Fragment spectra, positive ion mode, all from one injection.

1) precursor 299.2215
79.0544 2; 81.0700 6 C6H9+; 85.0648 10 C5H9O+; 93.0699 4; 95.0490 2; 95.0855 8 C7H11+; 97.1012 2; 107.0855 4; 109.1011 3; 119.0855 3; 121.1011 4 C9H13+ (loss of C8H18O4); 123.0803 8 C8H11O+ (loss of C9H20O3); 125.0959 2; 133.1010 3; 137.0960 20 C9H13O+ (loss of C8H18O3); 141.0910 5 C8H13O2+ (loss of C9H18O2); 147.1168 4; 149.0960 2; 151.1116 3; 165.0910 3; 165.1274 3; 231.1747 2; 249.1848 57 C16H25O2+ (loss of CH6O2); 267.1952 100 C16H27O3+ (loss of CH4O); 281.2115 7 C17H29O3+ (loss of H2O)
Result: Likely formula C17H30O4 ([M+H]+, ion C17H31O4+). (p = 0.96). Retention time: 10.2 min.

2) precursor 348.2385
81.0701 10 C6H9+; 83.0492 16 C5H7O+; 93.0701 2; 95.0855 7 C7H11+; 97.0649 15 C6H9O+; 101.0597 20 C5H9O2+; 111.0441 100 C6H7O2+; 111.1167 7 C8H15+; 115.0754 42 C6H11O2+; 121.1009 13 C9H13+; 129.0545 52 C6H9O3+; 129.0910 10 C7H13O2+; 139.1117 56 C9H15O+; 143.0702 57 C7H11O3+; 147.0652 17 C6H11O4+; 157.1220 2; 161.0809 70 C7H13O4+ (loss of C10H21NO2); 171.1379 38 C10H19O2+ (loss of C7H15NO4); 189.1495 4; 267.1588 16 C15H23O4+ (loss of C2H11NO2); 271.1323 2; 271.1690 4; 281.1746 12 C16H25O4+ (loss of CH9NO2); 285.1666 8; 299.1864 12 C16H27O5+ (loss of CH7NO); 317.1964 27 C16H29O6+ (loss of CH5N); 331.2172 2
Result: Likely formula C17H30O6 ([M+NH4]+, ion C17H34NO6+). (p = 1.00). Retention time: 10.2 min.

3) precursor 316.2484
79.0544 2; 81.0700 4; 83.0855 2; 91.0542 3; 93.0699 3; 95.0855 6 C7H11+; 99.0804 15 C6H11O+; 107.0856 4 C8H11+; 109.1012 3; 119.0854 3; 133.1010 5 C10H13+ (loss of C7H21NO4); 137.0961 6 C9H13O+ (loss of C8H21NO3); 151.1118 34 C10H15O+ (loss of C7H19NO3); 155.1065 4; 203.1797 6 C15H23+ (loss of C2H11NO4); 221.1901 7 C15H25O+ (loss of C2H9NO3); 231.1740 2; 240.2326 2; 249.1848 38 C16H25O2+ (loss of CH9NO2); 267.1952 100 C16H27O3+ (loss of CH7NO); 281.2110 18 C17H29O3+ (loss of H2O + NH3)
Result: The ion is C17H34NO4+. (p = 1.00). Retention time: 10.2 min.

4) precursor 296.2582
79.0545 21 C6H7+; 81.0700 100 C6H9+; 83.0855 21 C6H11+; 93.0699 43 C7H9+; 95.0855 100 C7H11+; 97.1011 20 C7H13+ (loss of C11H21NO2); 107.0855 40 C8H11+ (loss of C10H23NO2); 109.1012 73 C8H13+ (loss of C10H21NO2); 119.0854 24 C9H11+ (loss of C9H23NO2); 121.1010 41 C9H13+ (loss of C9H21NO2); 123.1168 49 C9H15+ (loss of C9H19NO2); 127.1117 33 C8H15O+ (loss of C10H19NO); 131.0857 15 C10H11+ (loss of C8H23NO2); 133.1011 23 C10H13+ (loss of C8H21NO2); 135.1166 50 C10H15+ (loss of C8H19NO2); 137.1322 21 C10H17+ (loss of C8H17NO2); 139.1117 17 C9H15O+ (loss of C9H19NO); 147.1168 21 C11H15+ (loss of C7H19NO2); 149.1326 24 C11H17+ (loss of C7H17NO2); 161.1328 21 C12H17+ (loss of C6H17NO2); 163.1475 21 C12H19+ (loss of C6H15NO2); 169.1220 23 C10H17O2+ (loss of C8H17N); 173.1325 18; 243.2103 33 C18H27+ (loss of 2 H2O + NH3); 261.2210 62 C18H29O+ (loss of H2O + NH3); 278.2482 25 C18H32NO+ (loss of H2O); 279.2314 97 C18H31O2+ (loss of NH3); 296.2583 26 precursor
Result: The ion is C18H34NO2+. Class: Fatty Acyls. (p = 1.00). Retention time: 10.2 min.

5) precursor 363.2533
83.0492 13 C5H7O+; 93.0698 16 C7H9+; 95.0857 13 C7H11+; 105.0699 22 C8H9+; 107.0855 18 C8H11+; 109.1011 21 C8H13+; 119.0855 15 C9H11+; 121.1010 13 C9H13+; 127.1117 100 C8H15O+; 133.1011 11 C10H13+; 137.0597 15 C8H9O2+; 145.1013 12 C11H13+; 147.1168 66 C11H15+; 155.1066 67 C9H15O2+; 157.1013 13 C12H13+; 159.1170 14 C12H15+; 173.1323 24 C13H17+ (loss of C9H18O4); 175.1118 55 C12H15O+ (loss of C10H20O3); 193.1225 18 C12H17O2+ (loss of C10H18O2); 219.1377 14 C14H19O2+ (loss of C8H16O2); 231.1745 20 C16H23O+ (loss of C6H12O3); 259.1678 14; 271.1685 11; 277.1796 80 C17H25O3+ (loss of C5H10O); 285.1855 12 C19H25O2+ (loss of C3H10O2); 303.1963 12 C19H27O3+ (loss of C3H8O); 345.2056 16; 363.2569 16 precursor
Result: The ion is C22H35O4+. (p = 1.00). Retention time: 10.2 min.

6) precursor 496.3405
81.0700 8 C6H9+; 86.0966 8 C5H12N+; 95.0855 9 C7H11+; 97.1012 7 C7H13+; 104.1068 72 C5H14NO+; 105.0703 6 C8H9+; 107.0851 7 C8H11+; 109.1012 8 C8H13+; 119.0856 8 C9H11+; 121.1011 9 C9H13+; 123.1171 7 C9H15+; 133.1011 6 C10H13+; 135.1169 5 C10H15+; 165.0914 5 C10H13O2+; 169.1004 6 C13H13+; 173.1319 7 C13H17+; 184.0733 100 C5H15NO4P+; 199.1480 5 C15H19+; 227.1426 5 C16H19O+; 245.7776 5; 253.1574 5 C11H26O4P+; 275.1627 5; 309.1478 6; 327.1937 6 C14H32O6P+ (loss of C10H19NO); 369.2066 5; 401.2317 6; 447.2354 23; 496.3443 9 precursor
Result: Level 3: LPC 16:0 | C24H50NO7P | [M+H]+. Retention time: 10.3 min.

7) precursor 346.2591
81.0700 18 C6H9+; 95.0855 21 C7H11+; 97.1012 6 C7H13+; 107.0855 5 C8H11+; 109.1012 19 C8H13+; 119.0855 7 C9H11+; 121.1011 16 C9H13+; 123.1167 8 C9H15+; 125.0961 6 C8H13O+; 133.1011 6 C10H13+; 135.1167 18 C10H15+; 137.0960 7 C9H13O+; 139.0753 23 C8H11O2+; 145.1011 7 C11H13+; 153.0910 13 C9H13O2+ (loss of C9H23NO3); 201.1636 54 C15H21+ (loss of C3H15NO5); 203.1794 11 C15H23+ (loss of C3H13NO5); 219.1744 54 C15H23O+ (loss of C3H13NO4); 221.1900 11 C15H25O+ (loss of C3H11NO4); 237.1846 5 C15H25O2+ (loss of C3H11NO3); 247.1692 11 C16H23O2+ (loss of C2H13NO3); 251.2004 100 C16H27O2+ (loss of C2H9NO3); 253.2161 7 C16H29O2+ (loss of C2H7NO3); 265.1795 23 C16H25O3+ (loss of C2H11NO2); 279.1948 5 C17H27O3+ (loss of CH9NO2); 283.1901 7 C16H27O4+ (loss of C2H9NO); 297.2054 19 C17H29O4+ (loss of CH7NO); 329.2331 5 C18H33O5+ (loss of NH3)
Result: The ion is C18H36NO5+. (p = 1.00). Retention time: 10.3 min.

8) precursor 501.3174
84.0445 26 C4H6NO+; 116.0706 16 C5H10NO2+; 122.0600 2; 144.0655 100 C6H10NO3+; 150.0550 6 C8H8NO2+; 158.0814 3; 159.0653 4 C7H11O4+; 176.0918 20 C7H14NO4+; 182.0812 21 C9H12NO3+; 209.0921 3; 210.0761 5 C10H12NO4+; 241.1188 4; 242.1023 15 C11H16NO5+; 269.1134 3; 301.1390 18 C13H21N2O6+; 319.1498 2; 326.2326 4
Result: Likely formula C25H44N2O8 ([M+H]+, ion C25H45N2O8+). Class: Carboxylic acids and derivatives. (p = 0.99). Retention time: 10.3 min.
Ranked candidates for C25H44N2O8 [M+H]+: CCCCCCCCCCCC(=O)NC(CCC(=O)NC(CCC(=O)OC)C(=O)OC)C(=O)OC (in silico), p=0.17; not listed, p=0.83

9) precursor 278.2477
79.0544 17 C6H7+ (loss of C12H25NO); 81.0700 90 C6H9+ (loss of C12H23NO); 83.0856 11 C6H11+ (loss of C12H21NO); 93.0699 30 C7H9+ (loss of C11H23NO); 95.0855 100 C7H11+ (loss of C11H21NO); 105.0699 11 C8H9+ (loss of C10H23NO); 107.0855 31 C8H11+ (loss of C10H21NO); 109.1012 56 C8H13+ (loss of C10H19NO); 119.0855 13 C9H11+ (loss of C9H21NO); 121.1011 35 C9H13+ (loss of C9H19NO); 123.1168 31 C9H15+ (loss of C9H17NO); 131.0856 19 C10H11+ (loss of C8H21NO); 133.1012 14 C10H13+ (loss of C8H19NO); 135.1167 33 C10H15+ (loss of C8H17NO); 137.1325 18 C10H17+ (loss of C8H15NO); 145.1012 16 C11H13+ (loss of C7H19NO); 147.1168 16 C11H15+ (loss of C7H17NO); 149.1325 26 C11H17+ (loss of C7H15NO); 151.1482 11 C11H19+ (loss of C7H13NO); 159.1168 15; 161.1325 18 C12H17+ (loss of C6H15NO); 163.1481 29 C12H19+ (loss of C6H13NO); 173.1325 21; 177.1638 18 C13H21+ (loss of C5H11NO); 187.1481 17; 243.2106 48 C18H27+ (loss of H2O + NH3); 261.2211 83 C18H29O+ (loss of NH3); 278.2474 33 precursor
Result: The ion is C18H32NO+. (p = 0.96). Retention time: 10.3 min.

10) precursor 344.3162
81.0701 5 C6H9+; 84.0445 4; 88.0757 100 C4H10NO+; 95.0855 7 C7H11+; 97.1010 2; 98.0600 3; 105.0331 2; 106.0863 25 C4H12NO2+; 107.0852 2; 109.1011 10 C8H13+; 116.0707 8 C5H10NO2+; 121.1011 3; 123.1165 2; 135.1168 6 C10H15+; 144.0654 13; 149.1324 4; 158.0814 4; 163.0751 2; 164.0782 2; 176.0914 9; 231.2105 2; 249.2218 7 C17H29O+ (loss of C3H13NO2); 259.2060 2; 277.2152 6; 283.2628 52 C18H35O2+ (loss of C2H7NO); 295.2256 8; 344.3155 45 precursor
Result: Likely formula C20H41NO3 ([M+H]+, ion C20H42NO3+). Class: Fatty Acyls. (p = 0.96). Retention time: 10.3 min.
Ranked candidates for C20H41NO3 [M+H]+: N,N-bis(2-hydroxyethyl)hexadecanamide, CCCCCCCCCCCCCCCC(=O)N(CCO)CCO, p=0.45; 2-(2-hydroxyethylamino)ethyl hexadecanoate, CCCCCCCCCCCCCCCC(=O)OCCNCCO (in silico), p=0.05; not listed, p=0.50

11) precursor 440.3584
83.0857 3; 85.1013 23 C6H13+; 87.0441 2; 89.0597 100 C4H9O2+; 99.1169 2; 117.0910 3; 133.0859 48 C6H13O3+; 141.1636 3; 177.1122 16 C8H17O4+; 185.1899 2; 195.1226 2; 229.2163 7 C14H29O2+; 239.1487 2; 273.2421 4; 283.1749 15 C12H27O7+ (loss of C10H23N); 423.3315 18 C22H47O7+ (loss of NH3)
Result: Likely formula C22H46O7 ([M+NH4]+, ion C22H50NO7+). Class: Organooxygen compounds. (p = 1.00). Retention time: 10.3 min.
Ranked candidates for C22H46O7 [M+NH4]+: CCCCCCCCCCOCCOCCOCCOCCOCCOCCO, p=0.45; CC(C)CCCCCCCOCCOCCOCCOCCOCCOCCO, p=0.06; not listed, p=0.49

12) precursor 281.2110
79.0545 4; 81.0701 11 C6H9+; 91.0541 14 C7H7+ (loss of C10H22O3); 93.0698 9 C7H9+ (loss of C10H20O3); 95.0854 10 C7H11+ (loss of C10H18O3); 105.0698 11 C8H9+ (loss of C9H20O3); 107.0854 8 C8H11+ (loss of C9H18O3); 109.1010 9 C8H13+ (loss of C9H16O3); 119.0855 16 C9H11+ (loss of C8H18O3); 121.1013 11 C9H13+ (loss of C8H16O3); 123.1167 7 C9H15+ (loss of C8H14O3); 131.0855 4 C10H11+ (loss of C7H18O3); 133.1011 48 C10H13+ (loss of C7H16O3); 135.1167 4 C10H15+ (loss of C7H14O3); 137.0960 4; 145.1010 4; 147.1167 26 C11H15+ (loss of C6H14O3); 161.0955 6; 161.1321 7 C12H17+ (loss of C5H12O3); 165.0903 8 C10H13O2+ (loss of C7H16O); 175.1118 5; 179.1064 12 C11H15O2+ (loss of C6H14O); 203.1794 66 C15H23+ (loss of C2H6O3); 205.1593 7 C14H21O+ (loss of C3H8O2); 213.1633 6 C16H21+ (loss of CH8O3); 221.1900 17 C15H25O+ (loss of C2H4O2); 231.1740 19 C16H23O+ (loss of CH6O2); 249.1848 100 C16H25O2+ (loss of CH4O)
Result: The ion is C17H29O3+. (p = 1.00). Retention time: 10.3 min.

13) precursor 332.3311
91.0542 17 C7H7+; 111.0436 2; 119.0855 100 C9H11+; 136.1121 9 C9H14N+ (loss of C14H28); 161.0810 2; 212.2372 15 C14H30N+ (loss of C9H12); 214.2529 3; 240.2686 4; 283.1896 2; 332.3311 82 precursor
Result: The ion is C23H42N+. Class: Benzene and substituted derivatives. (p = 1.00). Retention time: 10.3 min.

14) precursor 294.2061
161.0960 40 C11H13O+ (loss of C6H15NO2); 165.0545 21 C9H9O3+ (loss of C8H19N); 175.1116 11 C12H15O+ (loss of C5H13NO2); 179.1064 11 C11H15O2+ (loss of C6H13NO); 203.1064 43; 221.1171 100 C13H17O3+ (loss of C4H11N); 277.1792 3
Result: The ion is C17H28NO3+. (p = 1.00). Retention time: 10.3 min.

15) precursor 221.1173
105.0701 2; 133.1010 3; 137.0597 16 C8H9O2+ (loss of C5H8O); 161.0961 78 C11H13O+ (loss of C2H4O2); 165.0546 100 C9H9O3+ (loss of C4H8); 175.1117 19 C12H15O+ (loss of CH2O2); 179.1066 79 C11H15O2+ (loss of C2H2O); 193.1219 5 C12H17O2+ (loss of CO); 203.1065 18 C13H15O2+ (loss of H2O); 221.1172 98 precursor
Result: The ion is C13H17O3+. (p = 1.00). Retention time: 10.4 min.

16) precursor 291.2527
83.0856 3; 85.1013 26 C6H13+; 89.0597 100; 95.0855 2; 107.0702 6 C4H11O3+ (loss of C12H24O); 133.0859 22; 151.0965 30 C6H15O4+ (loss of C10H20); 273.1862 2
Result: Likely formula C16H34O4 ([M+H]+, ion C16H35O4+). Class: Organooxygen compounds. (p = 1.00). Retention time: 10.4 min.
Ranked candidates for C16H34O4 [M+H]+: 2-[2-(2-decoxyethoxy)ethoxy]ethanol, CCCCCCCCCCOCCOCCOCCO, p=0.30; 2-[2-[2-(8-methylnonoxy)ethoxy]ethoxy]ethanol, CC(C)CCCCCCCOCCOCCOCCO, p=0.16; 2-[2-[2-(7-methylnonoxy)ethoxy]ethoxy]ethanol, CCC(C)CCCCCCOCCOCCOCCO, p=0.06; 2-[2-[2-(3-methylnonoxy)ethoxy]ethoxy]ethanol, CCCCCCC(C)CCOCCOCCOCCO, p=0.06; not listed, p=0.42

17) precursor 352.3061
81.0701 22 C6H9+; 83.0855 18 C6H11+; 85.1013 8 C6H13+; 87.9765 5; 89.0598 82; 91.9116 5; 95.0856 7 C7H11+; 99.0802 13 C6H11O+; 103.0390 8 C4H7O3+; 109.1013 5 C8H13+; 123.1166 33 C9H15+; 133.0857 29; 155.1429 62 C10H19O+ (loss of C8H23NO4); 173.9892 5; 185.1533 100 C11H21O2+ (loss of C7H21NO3); 195.1228 30 C8H19O5+ (loss of C10H23N); 204.1092 5; 257.1880 5; 275.2008 6; 284.1643 8; 285.1841 16; 302.1750 19; 303.1946 8; 317.2118 21; 320.1414 26; 334.2020 33; 335.2212 13; 335.2770 39
Result: Likely formula C18H38O5 ([M+NH4]+, ion C18H42NO5+). Class: Organooxygen compounds. (p = 0.94). Retention time: 10.4 min.
Ranked candidates for C18H38O5 [M+NH4]+: 2-[2-[2-(2-decoxyethoxy)ethoxy]ethoxy]ethanol, CCCCCCCCCCOCCOCCOCCOCCO, p=0.10; not listed, p=0.90

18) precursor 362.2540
81.0700 3; 83.0492 14 C5H7O+; 93.0698 3; 95.0854 3; 97.0647 11 C6H9O+; 101.0596 21 C5H9O2+; 107.0854 4; 111.0440 100 C6H7O2+; 115.0752 43 C6H11O2+; 129.0545 44 C6H9O3+; 135.1166 21 C10H15+; 143.0701 48 C7H11O3+; 147.0650 14 C6H11O4+; 153.1272 38 C10H17O+; 161.0807 49 C7H13O4+; 185.1534 23 C11H21O2+ (loss of C7H15NO4); 203.1640 4 C11H23O3+ (loss of C7H13NO3); 281.1742 12 C16H25O4+ (loss of C2H11NO2); 295.1898 4 C17H27O4+ (loss of CH9NO2); 299.1846 7 C16H27O5+ (loss of C2H9NO); 313.2004 9 C17H29O5+ (loss of CH7NO); 331.2111 14 C17H31O6+ (loss of CH5N); 345.2277 2
Result: The ion is C18H36NO6+. Class: Fatty Acyls. (p = 1.00). Retention time: 10.4 min.

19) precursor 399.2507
83.0857 25 C6H11+; 98.9842 18 H4O4P+; 101.0961 31 C6H13O+ from *CCOCCCC; 124.9999 6 C2H6O4P+; 143.0104 16 C2H8O5P+; 199.0730 100 C6H16O5P+; 225.0891 2 C8H18O5P+ (loss of C10H22O2); 243.0993 3 C8H20O6P+ (loss of C10H20O); 296.2939 2; 299.1614 38 C12H28O6P+ from *OP(=O)(OCCOCCCC)OCCOCCCC; 358.1505 3; 399.2562 7
Result: [M+H]+, C18H39O7P, CCCCOCCOP(=O)(OCCOCCCC)OCCOCCCC, Tri(butoxyethyl)phosphate [level 2]. (Organic phosphoric acids and derivatives). Retention time: 10.4 min.

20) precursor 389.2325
81.0700 15 C6H9+; 93.0699 15 C7H9+; 95.0857 17 C7H11+; 107.0859 14 C8H11+; 109.0648 16 C7H9O+; 109.1013 10 C8H13+; 121.1007 9 C9H13+; 133.1012 16 C10H13+; 145.1012 18 C11H13+; 169.1010 8 C13H13+; 171.1174 17 C13H15+; 173.1321 8 C13H17+; 201.1275 16 C14H17O+ (loss of C9H16O4); 213.1281 8 C15H17O+ (loss of C8H16O4); 213.1631 19 C16H21+ (loss of C7H12O5); 237.1642 14 C18H21+ (loss of C5H12O5); 241.1216 15 C16H17O2+ (loss of C7H16O3); 255.1745 18 C18H23O+ (loss of C5H10O4); 269.1905 10 C19H25O+ (loss of C4H8O4); 279.1737 8 C20H23O+ (loss of C3H10O4); 297.1841 31 C20H25O2+ (loss of C3H8O3); 311.2004 16 C21H27O2+ (loss of C2H6O3); 315.1956 30 C20H27O3+ (loss of C3H6O2); 329.2108 23 C21H29O3+ (loss of C2H4O2); 339.1957 21 C22H27O3+ (loss of CH6O2); 357.2065 38 C22H29O4+ (loss of CH4O); 371.2207 24 C23H31O4+ (loss of H2O); 389.2325 100 precursor
Result: The ion is C23H33O5+. (p = 1.00). Retention time: 10.5 min.

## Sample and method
Source given for the study: environmental samples
Instrument: Q Exactive
Preparation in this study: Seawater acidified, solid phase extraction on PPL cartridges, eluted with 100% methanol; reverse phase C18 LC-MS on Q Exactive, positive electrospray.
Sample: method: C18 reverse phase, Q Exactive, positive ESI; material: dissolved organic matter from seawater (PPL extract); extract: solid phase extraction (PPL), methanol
Title: Lab ETNP 2017 and 2018
